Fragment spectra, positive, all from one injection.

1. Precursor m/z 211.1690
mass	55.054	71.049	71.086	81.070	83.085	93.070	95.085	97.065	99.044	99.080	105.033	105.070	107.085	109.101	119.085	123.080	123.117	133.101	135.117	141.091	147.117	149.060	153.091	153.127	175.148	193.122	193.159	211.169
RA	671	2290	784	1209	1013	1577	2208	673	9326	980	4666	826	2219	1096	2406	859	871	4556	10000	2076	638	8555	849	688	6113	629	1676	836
label	C4H7+	C4H7O+	C5H11+	C6H9+	C6H11+	C7H9+	C7H11+	C6H9O+	C5H7O2+	C6H11O+	-	C8H9+	C8H11+	C8H13+	-	C8H11O+ (C5H12O lost)	C9H15+ (C4H8O2 lost)	C10H13+ (C3H10O2 lost)	C10H15+ (C3H8O2 lost)	C8H13O2+ (C5H10 lost)	C11H15+ (C2H8O2 lost)	-	C9H13O2+ (C4H10 lost)	C10H17O+ (C3H6O lost)	C13H19+ (2 H2O lost)	-	C13H21O+ (H2O lost)	C13H23O2+ (precursor)
Which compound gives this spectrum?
Likely formula C13H22O2 ([M+H]+, ion C13H23O2+). Confidence 0.99. RT 258 s.

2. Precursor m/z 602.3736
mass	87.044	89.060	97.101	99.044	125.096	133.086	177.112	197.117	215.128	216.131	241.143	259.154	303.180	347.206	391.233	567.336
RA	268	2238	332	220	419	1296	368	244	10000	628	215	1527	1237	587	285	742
label	-	C4H9O2+	-	-	C8H13O+	C6H13O3+	-	-	C11H19O4+	-	-	C13H23O5+	C15H27O6+	-	-	C27H51O12+ (H2O + NH3 lost)
What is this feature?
Likely formula C27H52O13 ([M+NH4]+, ion C27H56NO13+). Confidence 0.98. RT 260 s.
Possible structures for C27H52O13 [M+NH4]+ (probability): O=C(O)CCCCCCCC(=O)OCCOCCOCCOCCOCCOCCOCCOCCOCCO (in silico) (15%); O=C(CCCCCCCC(=O)OCCOCCOCCOCCOCCO)OCCOCCOCCOCCO (in silico) (7%); none of these (78%)

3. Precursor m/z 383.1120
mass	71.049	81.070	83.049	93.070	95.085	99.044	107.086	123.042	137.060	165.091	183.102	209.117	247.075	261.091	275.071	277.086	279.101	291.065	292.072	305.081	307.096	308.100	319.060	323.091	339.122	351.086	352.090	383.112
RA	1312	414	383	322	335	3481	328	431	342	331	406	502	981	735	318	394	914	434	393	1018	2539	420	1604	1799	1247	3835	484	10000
label	C4H7O+	C6H9+	C5H7O+	C7H9+	C7H11+	C5H7O2+	C8H11+	-	C8H9O2+	C10H13O2+	-	-	C17H11O2+	C18H13O2+	C18H11O3+	C18H13O3+	C18H15O3+	C18H11O4+ (C3H8O3 lost)	C18H12O4+•	C19H13O4+ (C2H6O3 lost)	C19H15O4+ (C2H4O3 lost)	-	C19H11O5+ (C2H8O2 lost)	C19H15O5+ (C2H4O2 lost)	C20H19O5+ (CO2 lost)	C20H15O6+ (CH4O lost)	-	C21H19O7+ (precursor)
Best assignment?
The ion is C21H19O7+. Confidence 0.93. RT 261 s.

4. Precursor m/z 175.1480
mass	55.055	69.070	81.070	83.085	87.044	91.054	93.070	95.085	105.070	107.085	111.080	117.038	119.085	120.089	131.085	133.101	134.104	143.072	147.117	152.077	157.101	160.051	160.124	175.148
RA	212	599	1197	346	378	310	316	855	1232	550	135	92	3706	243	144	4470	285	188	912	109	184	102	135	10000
label	C4H7+	C5H9+	C6H9+ (C7H10 lost)	C6H11+ (C7H8 lost)	-	C7H7+ (C6H12 lost)	C7H9+ (C6H10 lost)	C7H11+ (C6H8 lost)	C8H9+ (C5H10 lost)	C8H11+ (C5H8 lost)	-	-	C9H11+ (C4H8 lost)	-	-	C10H13+ (C3H6 lost)	-	-	C11H15+ (C2H4 lost)	-	-	-	-	C13H19+ (precursor)
Annotation?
The ion is C13H19+. Confidence 1.00. RT 261 s.

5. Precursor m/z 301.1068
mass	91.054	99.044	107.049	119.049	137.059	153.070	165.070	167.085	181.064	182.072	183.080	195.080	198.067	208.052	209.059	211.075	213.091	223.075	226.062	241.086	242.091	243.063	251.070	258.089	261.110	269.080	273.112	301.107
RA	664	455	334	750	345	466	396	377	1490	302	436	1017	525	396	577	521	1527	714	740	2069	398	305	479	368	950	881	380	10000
label	C7H7+	C5H7O2+	C7H7O+	C8H7O+	C8H9O2+	C12H9+	C13H9+	C13H11+	C13H9O+	C13H10O+•	C13H11O+	C14H11O+	C13H10O2+•	C14H8O2+•	C14H9O2+ (C3H8O3 lost)	C14H11O2+ (C3H6O3 lost)	C14H13O2+ (C3H4O3 lost)	C15H11O2+ (C2H6O3 lost)	C14H10O3+•	C15H13O3+ (C2H4O2 lost)	-	-	C16H11O3+ (CH6O2 lost)	C15H14O4+•	-	C16H13O4+ (CH4O lost)	C16H17O4+ (CO lost)	C17H17O5+ (precursor)
Annotation?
Likely formula C17H16O5 ([M+H]+, ion C17H17O5+). Confidence 0.97. RT 263 s.

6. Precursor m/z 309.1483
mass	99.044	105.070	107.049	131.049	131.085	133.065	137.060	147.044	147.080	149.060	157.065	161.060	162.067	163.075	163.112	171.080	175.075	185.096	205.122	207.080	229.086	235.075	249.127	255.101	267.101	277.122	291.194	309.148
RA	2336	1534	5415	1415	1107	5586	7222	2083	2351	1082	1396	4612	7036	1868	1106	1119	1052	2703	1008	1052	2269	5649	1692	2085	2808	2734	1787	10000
label	C5H7O2+	C8H9+	C7H7O+	C9H7O+	C10H11+	C9H9O+	C8H9O2+	C9H7O2+	C10H11O+	C9H9O2+	C11H9O+	C10H9O2+	C10H10O2+•	C10H11O2+	C11H15O+	C12H11O+	C11H11O2+	C13H13O+	C13H17O2+	C15H11O+	C14H13O3+ (C6H8 lost)	C16H11O2+ (C4H10O lost)	C18H17O+ (C2H4O2 lost)	C16H15O3+ (C4H6 lost)	C17H15O3+ (C3H6 lost)	C19H17O2+ (CH4O lost)	-	C20H21O3+ (precursor)
What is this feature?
The ion is C20H21O3+. Confidence 0.98. RT 264 s.

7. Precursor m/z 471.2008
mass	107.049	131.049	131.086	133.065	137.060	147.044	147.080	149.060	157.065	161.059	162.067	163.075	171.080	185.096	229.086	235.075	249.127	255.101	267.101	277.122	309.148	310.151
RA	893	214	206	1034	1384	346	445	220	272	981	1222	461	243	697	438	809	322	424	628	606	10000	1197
label	C7H7O+	-	-	C9H9O+	C8H9O2+	-	C10H11O+	-	-	C10H9O2+	C10H10O2+•	C10H11O2+	-	C13H13O+	C14H13O3+	C16H11O2+	-	C16H15O3+	C17H15O3+	C19H17O2+	C20H21O3+	-
What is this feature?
Ion formula probably C26H31O8+. Confidence 0.75. RT 265 s.

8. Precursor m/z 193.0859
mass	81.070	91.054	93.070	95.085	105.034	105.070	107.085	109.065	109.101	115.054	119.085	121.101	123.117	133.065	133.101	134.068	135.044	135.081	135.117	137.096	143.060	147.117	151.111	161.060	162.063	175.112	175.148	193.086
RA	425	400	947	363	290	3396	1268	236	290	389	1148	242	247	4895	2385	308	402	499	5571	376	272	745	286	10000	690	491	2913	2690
label	C6H9+	C7H7+	C7H9+	-	-	C8H9+ (C3H4O3 lost)	C8H11+ (C3H2O3 lost)	-	-	-	C9H11+ (C2H2O3 lost)	-	-	C9H9O+ (C2H4O2 lost)	-	-	C8H7O2+ (C3H6O lost)	C9H11O+ (C2H2O2 lost)	-	-	-	-	-	C10H9O2+ (CH4O lost)	-	-	-	C11H13O3+ (precursor)
Identity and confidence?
The ion is C11H13O3+. Confidence 1.00. RT 268 s.

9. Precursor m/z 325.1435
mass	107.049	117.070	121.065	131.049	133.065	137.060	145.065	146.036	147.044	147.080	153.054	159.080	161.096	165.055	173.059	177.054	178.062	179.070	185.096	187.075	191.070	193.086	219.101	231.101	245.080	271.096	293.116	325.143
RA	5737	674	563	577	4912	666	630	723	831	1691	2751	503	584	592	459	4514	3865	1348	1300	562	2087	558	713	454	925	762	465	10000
label	C7H7O+	C9H9+	C8H9O+	C9H7O+	C9H9O+	C8H9O2+	C10H9O+	C9H6O2+•	C9H7O2+	C10H11O+	C8H9O3+	C11H11O+	C11H13O+	C9H9O3+	C11H9O2+	C10H9O3+	C10H10O3+•	C10H11O3+	C13H13O+	C12H11O2+	C11H11O3+	C11H13O3+	C13H15O3+	C14H15O3+ (C6H6O lost)	C14H13O4+ (C6H8 lost)	C16H15O4+ (C4H6 lost)	-	C20H21O4+ (precursor)
Annotation?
The ion is C20H21O4+. Confidence 0.99. RT 269 s.

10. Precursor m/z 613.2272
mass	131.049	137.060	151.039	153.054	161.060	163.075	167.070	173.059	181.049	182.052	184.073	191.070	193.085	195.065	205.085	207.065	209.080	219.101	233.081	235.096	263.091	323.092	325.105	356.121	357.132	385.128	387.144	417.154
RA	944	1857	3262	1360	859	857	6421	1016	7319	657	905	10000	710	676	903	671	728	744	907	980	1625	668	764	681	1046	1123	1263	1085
label	C9H7O+	C8H9O2+	C8H7O3+	C8H9O3+	C10H9O2+	C10H11O2+	C9H11O3+	C11H9O2+	C9H9O4+	-	-	C11H11O3+	C11H13O3+	C10H11O4+	C12H13O3+	C11H11O4+	C11H13O4+	C13H15O3+	C13H13O4+	C13H15O4+	C14H15O5+	-	-	-	C20H21O6+	C21H21O7+	C21H23O7+	C22H25O8+
Identity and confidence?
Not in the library, but it fragments like HDPP-syringaresinol (COc1cc(C(=O)C(CO)Oc2c(OC)cc(C3OCC4C(c5cc(OC)c(O)c(OC)c5)OCC34)cc2OC)cc(OC)c1O) offset by -30.0106 = -CH2O. (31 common, 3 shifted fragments) Ion C32H37O12+, neutral C32H36O12. Treat the relationship as a lead only. RT 270 s.

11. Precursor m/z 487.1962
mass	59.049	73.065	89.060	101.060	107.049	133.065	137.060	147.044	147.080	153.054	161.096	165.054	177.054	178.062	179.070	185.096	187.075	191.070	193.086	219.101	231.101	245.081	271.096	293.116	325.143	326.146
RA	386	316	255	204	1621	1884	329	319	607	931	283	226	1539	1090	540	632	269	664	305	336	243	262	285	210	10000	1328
label	-	-	-	-	C7H7O+	C9H9O+	-	-	C10H11O+	C8H9O3+	-	-	C10H9O3+	C10H10O3+•	C10H11O3+	C13H13O+	-	C11H11O3+	-	-	-	-	-	-	C20H21O4+	-
What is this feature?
The ion is best explained as C26H31O9+. RT 271 s.

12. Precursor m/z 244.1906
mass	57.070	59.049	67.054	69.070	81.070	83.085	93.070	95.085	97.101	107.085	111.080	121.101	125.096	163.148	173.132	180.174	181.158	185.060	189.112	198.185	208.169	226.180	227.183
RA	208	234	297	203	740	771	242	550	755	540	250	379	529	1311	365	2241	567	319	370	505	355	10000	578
label	-	-	-	-	C6H9+	C6H11+	-	C7H11+	C7H13+	C8H11+	-	-	C8H13O+	C12H19+ (CH7NO3 lost)	-	C12H22N+ (CH2O2 + H2O lost)	C12H21O+ (CH5NO2 lost)	-	-	C12H24NO+ (CH2O2 lost)	-	C13H24NO2+ (H2O lost)	-
Annotation?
Likely formula C13H25NO3 ([M+H]+, ion C13H26NO3+). Class: Fatty Acyls. Confidence 0.98. RT 272 s.
Possible structures for C13H25NO3 [M+H]+ (probability): 13-amino-13-oxotridecanoic acid, NC(=O)CCCCCCCCCCCC(=O)O (in silico) (21%); none of these (79%)

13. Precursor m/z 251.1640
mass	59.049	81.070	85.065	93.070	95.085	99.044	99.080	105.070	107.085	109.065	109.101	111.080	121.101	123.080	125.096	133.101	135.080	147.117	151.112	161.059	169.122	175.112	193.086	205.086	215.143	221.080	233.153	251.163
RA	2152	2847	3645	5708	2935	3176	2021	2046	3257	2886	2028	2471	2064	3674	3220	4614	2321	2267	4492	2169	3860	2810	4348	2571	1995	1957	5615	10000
label	C3H7O+	C6H9+	C5H9O+	C7H9+	C7H11+	C5H7O2+	C6H11O+	C8H9+	C8H11+	C7H9O+	C8H13+	C7H11O+	C9H13+	C8H11O+	C8H13O+	C10H13+	C9H11O+	C11H15+	C10H15O+	-	C10H17O2+ (C5H6O lost)	C12H15O+ (C3H8O2 lost)	C11H13O3+ (C4H10 lost)	-	C15H19O+ (2 H2O lost)	-	C15H21O2+ (H2O lost)	C15H23O3+ (precursor)
Annotation?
The ion is C15H23O3+. Confidence 1.00. RT 272 s.

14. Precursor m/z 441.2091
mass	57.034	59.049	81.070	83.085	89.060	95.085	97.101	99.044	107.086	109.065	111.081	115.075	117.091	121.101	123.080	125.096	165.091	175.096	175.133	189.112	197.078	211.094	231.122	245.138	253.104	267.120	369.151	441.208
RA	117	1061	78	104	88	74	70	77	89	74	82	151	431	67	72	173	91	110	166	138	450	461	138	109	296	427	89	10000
label	C3H5O+	C3H7O+	C6H9+	C6H11+	C4H9O2+	C7H11+	C7H13+	C5H7O2+	C8H11+	C7H9O+	C7H11O+	C6H11O2+	C6H13O2+	C9H13+	C8H11O+	C8H13O+	C10H13O2+	C8H15O4+	C9H19O3+	C9H17O4+	C8H14NaO4+	C9H16NaO4+	C11H19O5+	C12H21O5+	C11H18NaO5+	C12H20NaO5+	C16H26NaO8+ (C4H8O lost)	C20H34NaO9+ (precursor)
What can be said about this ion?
Likely formula C20H34O9 ([M+Na]+, ion C20H34NaO9+). Confidence 0.96. RT 273 s.

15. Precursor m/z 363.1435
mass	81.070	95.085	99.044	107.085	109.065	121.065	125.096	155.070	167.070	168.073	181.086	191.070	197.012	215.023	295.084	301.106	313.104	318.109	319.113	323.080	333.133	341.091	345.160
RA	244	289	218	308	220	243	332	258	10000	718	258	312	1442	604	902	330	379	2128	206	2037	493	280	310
label	-	-	-	-	-	-	-	-	C9H11O3+	-	-	-	-	-	-	-	-	C17H18O6+•	-	-	C18H21O6+ (CH2O lost)	-	-
Identity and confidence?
Likely formula C19H22O7 ([M+H]+, ion C19H23O7+). Confidence 0.93. RT 274 s.

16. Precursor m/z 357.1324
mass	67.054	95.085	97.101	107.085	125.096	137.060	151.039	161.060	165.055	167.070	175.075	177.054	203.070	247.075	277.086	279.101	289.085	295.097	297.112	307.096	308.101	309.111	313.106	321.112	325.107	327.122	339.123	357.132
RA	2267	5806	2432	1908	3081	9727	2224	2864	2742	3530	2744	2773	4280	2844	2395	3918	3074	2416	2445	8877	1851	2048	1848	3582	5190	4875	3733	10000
label	C5H7+	C7H11+	C7H13+	C8H11+	C8H13O+	C8H9O2+	C8H7O3+	C10H9O2+	C9H9O3+	C9H11O3+	C11H11O2+	C10H9O3+	C12H11O3+	C17H11O2+	C18H13O3+ (C2H8O3 lost)	C18H15O3+ (C2H6O3 lost)	C19H13O3+ (CH8O3 lost)	C18H15O4+ (C2H6O2 lost)	C18H17O4+ (C2H4O2 lost)	C19H15O4+ (CH6O2 lost)	-	-	C18H17O5+ (C2H4O lost)	C20H17O4+ (2 H2O lost)	C19H17O5+ (CH4O lost)	C19H19O5+ (CH2O lost)	C20H19O5+ (H2O lost)	C20H21O6+ (precursor)
Identity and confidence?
The ion is C20H21O6+. Confidence 1.00. RT 274 s.

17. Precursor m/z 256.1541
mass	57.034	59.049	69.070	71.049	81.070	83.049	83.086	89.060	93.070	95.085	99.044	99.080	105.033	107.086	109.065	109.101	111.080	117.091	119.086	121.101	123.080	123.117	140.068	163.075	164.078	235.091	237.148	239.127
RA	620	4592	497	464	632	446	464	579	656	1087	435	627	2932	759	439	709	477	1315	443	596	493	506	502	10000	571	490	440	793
label	C3H5O+	C3H7O+	C5H9+	C4H7O+	C6H9+	C5H7O+	C6H11+	C4H9O2+	C7H9+	C7H11+	C5H7O2+	C6H11O+	C7H5O+	C8H11+	C7H9O+	C8H13+	C7H11O+	C6H13O2+	C9H11+	C9H13+	C8H11O+	C9H15+	-	C10H11O2+ (C3H11NO2 lost)	-	-	-	C13H19O4+ (NH3 lost)
Best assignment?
The ion is C13H22NO4+. Class: Benzene and substituted derivatives. Confidence 1.00. RT 274 s.

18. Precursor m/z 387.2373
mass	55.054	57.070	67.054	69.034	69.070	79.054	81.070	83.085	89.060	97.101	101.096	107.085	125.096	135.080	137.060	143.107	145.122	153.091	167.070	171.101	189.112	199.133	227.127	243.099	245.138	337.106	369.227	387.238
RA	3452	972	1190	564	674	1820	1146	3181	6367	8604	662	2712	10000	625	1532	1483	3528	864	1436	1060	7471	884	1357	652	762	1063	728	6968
label	C4H7+	C4H9+	C5H7+	C4H5O+	C5H9+	C6H7+	C6H9+	C6H11+	C4H9O2+	C7H13+	C6H13O+	C8H11+	C8H13O+	C9H11O+	C8H9O2+	C8H15O2+	C8H17O2+	C9H13O2+	C9H11O3+	C9H15O3+	C9H17O4+	C11H19O3+	C12H19O4+	-	C12H21O5+	-	C20H33O6+ (H2O lost)	C20H35O7+ (precursor)
What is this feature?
The ion is C20H35O7+. Confidence 1.00. RT 276 s.

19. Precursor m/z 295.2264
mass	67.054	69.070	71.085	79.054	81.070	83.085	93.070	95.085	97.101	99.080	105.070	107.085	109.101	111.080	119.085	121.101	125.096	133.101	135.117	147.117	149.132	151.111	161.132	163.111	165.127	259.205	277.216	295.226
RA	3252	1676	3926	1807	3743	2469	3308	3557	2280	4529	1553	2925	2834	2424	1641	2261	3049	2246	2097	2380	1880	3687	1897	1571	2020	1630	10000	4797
label	C5H7+	C5H9+	C5H11+	C6H7+	C6H9+	C6H11+	C7H9+	C7H11+	C7H13+	C6H11O+	C8H9+	C8H11+	C8H13+	C7H11O+	C9H11+	C9H13+	C8H13O+	C10H13+	C10H15+	C11H15+	C11H17+	C10H15O+	C12H17+	C11H15O+	C11H17O+	C18H27O+ (2 H2O lost)	C18H29O2+ (H2O lost)	C18H31O3+ (precursor)
Annotation?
The ion is C18H31O3+. Class: Fatty Acyls. Confidence 1.00. RT 277 s.

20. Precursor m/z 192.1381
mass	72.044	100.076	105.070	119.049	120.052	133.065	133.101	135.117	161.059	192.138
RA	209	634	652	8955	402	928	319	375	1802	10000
label	-	C5H10NO+ (C7H8 lost)	C8H9+ (C4H9NO lost)	C8H7O+ (C4H11N lost)	-	C9H9O+ (C3H9N lost)	-	C10H15+ (C2H3NO lost)	-	C12H18NO+ (precursor)
Best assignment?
The ion is C12H18NO+. Confidence 1.00. RT 279 s.

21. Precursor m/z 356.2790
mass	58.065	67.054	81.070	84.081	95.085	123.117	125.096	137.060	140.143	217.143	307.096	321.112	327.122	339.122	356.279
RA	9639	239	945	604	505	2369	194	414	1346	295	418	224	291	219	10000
label	C3H8N+	-	C6H9+	C5H10N+	C7H11+	C9H15+	-	C8H9O2+	C9H18N+	-	-	-	-	-	C20H38NO4+ (precursor)
Identity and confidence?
Likely formula C20H37NO4 ([M+H]+, ion C20H38NO4+). Class: Fatty Acyls. Confidence 0.97. RT 280 s.
Possible structures for C20H37NO4 [M+H]+ (probability): COC(=O)CCCCCCCCC(=O)OC1CC(C)(C)NC(C)(C)C1 (in silico) (11%); CCC(C)(CC(C)(C)C(=O)OC)C(=O)OC1CC(C)(C)NC(C)(C)C1 (3%); none of these (86%)

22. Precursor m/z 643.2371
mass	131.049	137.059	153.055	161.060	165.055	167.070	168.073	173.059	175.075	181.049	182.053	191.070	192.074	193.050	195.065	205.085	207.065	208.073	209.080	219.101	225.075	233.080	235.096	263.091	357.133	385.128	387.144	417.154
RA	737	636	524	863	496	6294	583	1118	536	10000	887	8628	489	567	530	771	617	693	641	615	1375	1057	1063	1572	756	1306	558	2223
label	C9H7O+	C8H9O2+	C8H9O3+	C10H9O2+	C9H9O3+	C9H11O3+	-	C11H9O2+	C11H11O2+	C9H9O4+	-	C11H11O3+	-	C10H9O4+	C10H11O4+	C12H13O3+	C11H11O4+	-	C11H13O4+	C13H15O3+	C11H13O5+	C13H13O4+	C13H15O4+	C14H15O5+	C20H21O6+	C21H21O7+	C21H23O7+	C22H25O8+
Identity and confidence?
Likely formula C33H38O13 ([M+H]+, ion C33H39O13+). Class: Furanoid lignans. Confidence 0.88. RT 281 s.

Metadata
Source given for the study: built environment
Instrument: Q Exactive
Material: cloth surface swab
Extract: 50% ethanol
Surface location: floor_addIfOfficeOrLab
Method: C18 positive ESI Q Exactive Plus
Setting: office building
Project: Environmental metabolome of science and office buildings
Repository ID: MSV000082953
